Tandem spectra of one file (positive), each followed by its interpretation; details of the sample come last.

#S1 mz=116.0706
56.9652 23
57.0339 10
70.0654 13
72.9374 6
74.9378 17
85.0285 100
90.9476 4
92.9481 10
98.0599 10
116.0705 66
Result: Ion C5H10NO2+, likely [M+H]+ of C5H9NO2; structure open. RT = 1.1 min.
Peaks:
- 57.0339: C3H5O+ (C2H5NO lost)
- 70.0654: C4H8N+ (CH2O2 lost)
- 85.0285: C4H5O2+ (CH5N lost)
- 98.0599: C5H8NO+ (H2O lost)
- 116.0705: C5H10NO2+ precursor

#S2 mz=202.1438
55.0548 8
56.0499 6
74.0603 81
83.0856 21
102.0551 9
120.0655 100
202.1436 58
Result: Ion C10H20NO3+, likely [M+H]+ of C10H19NO3; structure open. Class: Carboxylic acids and derivatives. RT = 0.5 min.
Candidates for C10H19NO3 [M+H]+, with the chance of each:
- 2-(cyclohexylamino)-4-hydroxybutanoic acid, O=C(O)C(CCO)NC1CCCCC1, p=0.17
- 2-(cyclohexylamino)-3-hydroxybutanoic acid, CC(O)C(NC1CCCCC1)C(=O)O, p=0.12
- none of these, p=0.71
Peaks:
- 55.0548: C4H7+
- 56.0499: C3H6N+
- 74.0603: C3H8NO+
- 83.0856: C6H11+
- 102.0551: C4H8NO2+
- 120.0655: C4H10NO3+ (C6H10 lost)
- 202.1436: C10H20NO3+ precursor

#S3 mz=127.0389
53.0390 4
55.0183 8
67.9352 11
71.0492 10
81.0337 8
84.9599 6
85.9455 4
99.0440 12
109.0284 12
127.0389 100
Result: Ion formula C6H7O3+; adduct and structure open. Class: Pyrans. RT = 0.1 min.
Peaks:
- 53.0390: C4H5+ (C2H2O3 lost)
- 55.0183: C3H3O+ (C3H4O2 lost)
- 71.0492: C4H7O+ (C2O2 lost)
- 81.0337: C5H5O+ (CH2O2 lost)
- 99.0440: C5H7O2+ (CO lost)
- 109.0284: C6H5O2+ (H2O lost)
- 127.0389: C6H7O3+ precursor

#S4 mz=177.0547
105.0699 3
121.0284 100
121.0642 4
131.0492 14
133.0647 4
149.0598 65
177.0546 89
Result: Ion formula C10H9O3+; adduct and structure open. RT = 2.0 min.
Peaks:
- 121.0284: C7H5O2+ (C3H4O lost)
- 121.0642: C8H9O+ (C2O2 lost)
- 131.0492: C9H7O+ (CH2O2 lost)
- 133.0647: C9H9O+ (CO2 lost)
- 149.0598: C9H9O2+ (CO lost)
- 177.0546: C10H9O3+ precursor

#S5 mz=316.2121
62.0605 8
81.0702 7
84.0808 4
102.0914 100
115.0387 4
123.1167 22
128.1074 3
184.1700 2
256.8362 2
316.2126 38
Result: Ion C16H30NO5+, likely [M+H]+ of C16H29NO5; structure open. Class: Fatty Acyls. RT = 2.1 min.
Candidates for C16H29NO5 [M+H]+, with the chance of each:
- COC(=O)CCC(=O)OCCN1C(C)(C)CC(O)CC1(C)C, p=0.11
- CC1(C)CC(OC(=O)CCCC(=O)O)CC(C)(C)N1CCO (in silico), p=0.03
- COC(=O)CCC(=O)OC1CC(C)(C)N(CCO)C(C)(C)C1 (in silico), p=0.03
- none of these, p=0.83
Peaks:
- 62.0605: C2H8NO+
- 81.0702: C6H9+
- 102.0914: C5H12NO+
- 123.1167: C9H15+
- 316.2126: C16H30NO5+ precursor

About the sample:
Source given for the study: environmental samples
Instrument: Q Exactive
Preparation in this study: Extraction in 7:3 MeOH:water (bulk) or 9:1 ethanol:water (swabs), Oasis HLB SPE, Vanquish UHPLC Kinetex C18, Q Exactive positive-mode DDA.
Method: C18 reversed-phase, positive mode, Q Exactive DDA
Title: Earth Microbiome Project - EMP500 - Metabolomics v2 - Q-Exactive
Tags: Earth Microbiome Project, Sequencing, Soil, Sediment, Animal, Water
